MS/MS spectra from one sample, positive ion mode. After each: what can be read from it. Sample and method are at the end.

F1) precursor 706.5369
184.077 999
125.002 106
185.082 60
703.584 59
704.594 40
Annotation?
Likely formula C38H76NO8P ([M+H]+, ion C38H77NO8P+). Eluted at 401 s.
Fragment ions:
- 184.077 C12H10NO+

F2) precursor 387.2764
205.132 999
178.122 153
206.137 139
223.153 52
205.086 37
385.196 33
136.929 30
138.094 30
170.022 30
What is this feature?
Composition C20H36N4NaO2+; not identified further. Eluted at 183 s.
Fragment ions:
- 223.153 C9H20N4NaO+ (C11H16O lost)
- 205.132 C10H18N2NaO+ (C10H18N2O lost)
- 178.122 C11H16NO+

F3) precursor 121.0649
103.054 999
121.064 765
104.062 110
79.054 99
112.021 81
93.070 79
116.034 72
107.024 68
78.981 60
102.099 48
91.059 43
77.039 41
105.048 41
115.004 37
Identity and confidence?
Composition C8H9O+; not identified further. Eluted at 137 s.
Fragment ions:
- 121.064 C8H9O+ precursor
- 103.054 C8H7+ (H2O lost)
- 93.070 C7H9+ (CO lost)
- 79.054 C6H7+ (C2H2O lost)
- 77.039 C6H5+ (C2H4O lost)

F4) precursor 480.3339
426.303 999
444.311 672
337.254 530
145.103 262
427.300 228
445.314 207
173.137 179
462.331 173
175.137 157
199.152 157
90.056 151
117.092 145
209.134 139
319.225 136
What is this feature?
Composition C27H46NO6+; not identified further. Eluted at 256 s.
Fragment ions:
- 444.311 C27H42NO4+ (2 H2O lost)
- 426.303 C27H40NO3+ (3 H2O lost)
- 337.254 C24H33O+ (C3H13NO5 lost)
- 319.225 C20H31O3+ (C7H15NO3 lost)
- 209.134 C16H17+
- 117.092 C6H13O2+
- 90.056 C3H8NO2+
Structure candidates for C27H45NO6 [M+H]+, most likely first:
- Cholylsarcosine, CC(CCC(=O)N(C)CC(=O)O)C1CCC2C3C(O)CC4CC(O)CCC4(C)C3CC(O)C12C, p=10%
- CC(CCC(=O)NCCC(=O)O)C1CCC2C3C(O)CC4CC(O)CCC4(C)C3CC(O)C12C, p=4%
- other, p=86%

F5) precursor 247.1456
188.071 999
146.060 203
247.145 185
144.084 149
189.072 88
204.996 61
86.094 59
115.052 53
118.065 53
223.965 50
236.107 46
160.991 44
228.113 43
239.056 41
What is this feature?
Composition C14H19N2O2+; not identified further. Eluted at 84 s.
Fragment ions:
- 247.145 C14H19N2O2+ precursor
- 188.071 C11H10NO2+ (C3H9N lost)
- 146.060 C9H8NO+ (C5H11NO lost)
- 118.065 C8H8N+ (C6H11NO2 lost)

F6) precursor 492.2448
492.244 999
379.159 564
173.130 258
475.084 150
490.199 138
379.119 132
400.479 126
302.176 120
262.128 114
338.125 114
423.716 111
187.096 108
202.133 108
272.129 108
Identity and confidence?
Likely formula C21H35N5O7 ([M+Na]+, ion C21H35N5NaO7+). This ion alone may not settle the call. Eluted at 167 s.
Fragment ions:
- 338.125 C16H20NO7+ (C5H15N4Na lost)
- 302.176 C18H24NO3+ (C3H11N4NaO4 lost)
- 272.129 C16H18NO3+

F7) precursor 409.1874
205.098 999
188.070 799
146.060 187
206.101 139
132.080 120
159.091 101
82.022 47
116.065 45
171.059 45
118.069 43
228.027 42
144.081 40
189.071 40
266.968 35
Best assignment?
Composition C22H25N4O4+; not identified further. Eluted at 59 s.
Fragment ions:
- 205.098 C11H13N2O2+
- 189.071 C15H9+
- 188.070 C11H10NO2+
- 159.091 C10H11N2+
- 146.060 C9H8NO+
- 144.081 C10H10N+
- 132.080 C9H10N+

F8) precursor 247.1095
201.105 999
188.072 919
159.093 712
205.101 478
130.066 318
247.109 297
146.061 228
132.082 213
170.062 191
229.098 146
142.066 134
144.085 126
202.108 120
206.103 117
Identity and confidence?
[M+H]+ of N-Acetyltryptophan (C13H14N2O3); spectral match. CC(O)=NC(Cc1c[nH]c2ccccc12)C(=O)O. Eluted at 161 s.
Fragment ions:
- 247.109 C13H15N2O3+ precursor
- 229.098 C13H13N2O2+ (H2O lost)
- 188.072 C11H10NO2+ (piece *C(Cc1c[nH]c2ccccc12)C(=O)O)
- 170.062 C11H8NO+ (C2H7NO2 lost)
- 159.093 C10H11N2+ tryptophan immonium
- 146.061 C9H8NO+ (C4H7NO2 lost)
- 142.066 C10H8N+ (C3H7NO3 lost)
- 132.082 C9H10N+ (piece *Cc1c[nH]c2ccccc12)
- 130.066 C9H8N+ indolylmethyl (quinolinium)

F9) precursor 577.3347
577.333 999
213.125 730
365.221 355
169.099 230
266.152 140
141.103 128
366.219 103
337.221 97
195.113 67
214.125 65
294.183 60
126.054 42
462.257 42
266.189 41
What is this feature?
Likely formula C28H44N6O7 ([M+H]+, ion C28H45N6O7+). Likely class: Polypeptides. Eluted at 129 s.
Fragment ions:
- 577.333 C28H45N6O7+ precursor
- 462.257 C24H36N3O6+ (C4H9N3O lost)
- 294.183 C15H24N3O3+
- 266.189 C19H24N+
- 213.125 C10H17N2O3+
- 195.113 C10H15N2O2+
- 141.103 C7H13N2O+
Structure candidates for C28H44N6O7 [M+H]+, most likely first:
- CC(N)C(=O)N1CCCC1C(=O)N1CCCC1C(=O)NC(C(=O)N1CCCC1C(=O)N1CCCC1C(=O)O)C(C)C (in silico), p=19%
- other, p=81%

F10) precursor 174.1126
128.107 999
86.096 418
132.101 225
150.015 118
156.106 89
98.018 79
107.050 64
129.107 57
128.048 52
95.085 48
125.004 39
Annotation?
Tentative: N-acetyl-l-leucine (C8H15NO3, [M+H]+), C(CC(C)C)(NC(C)=O)C(=O)O, or a close isomer. Alternative with the same formula: N-Acetyl-D-allo-isoleucine (CCC(C)C(NC(C)=O)C(=O)O). Eluted at 125 s.
Fragment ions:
- 132.101 C6H14NO2+ (C2H2O lost)
- 128.107 C7H14NO+ (CH2O2 lost)
- 86.096 C5H12N+ (C3H4O3 lost)

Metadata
Organism or sample type: Homo sapiens
Instrument: impact
Extract: ethanol-water (9:1)
Material: feces
Method: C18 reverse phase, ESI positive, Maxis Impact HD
Time: day 6
Clinical group: healthy
Dataset: Malawi Legume Study
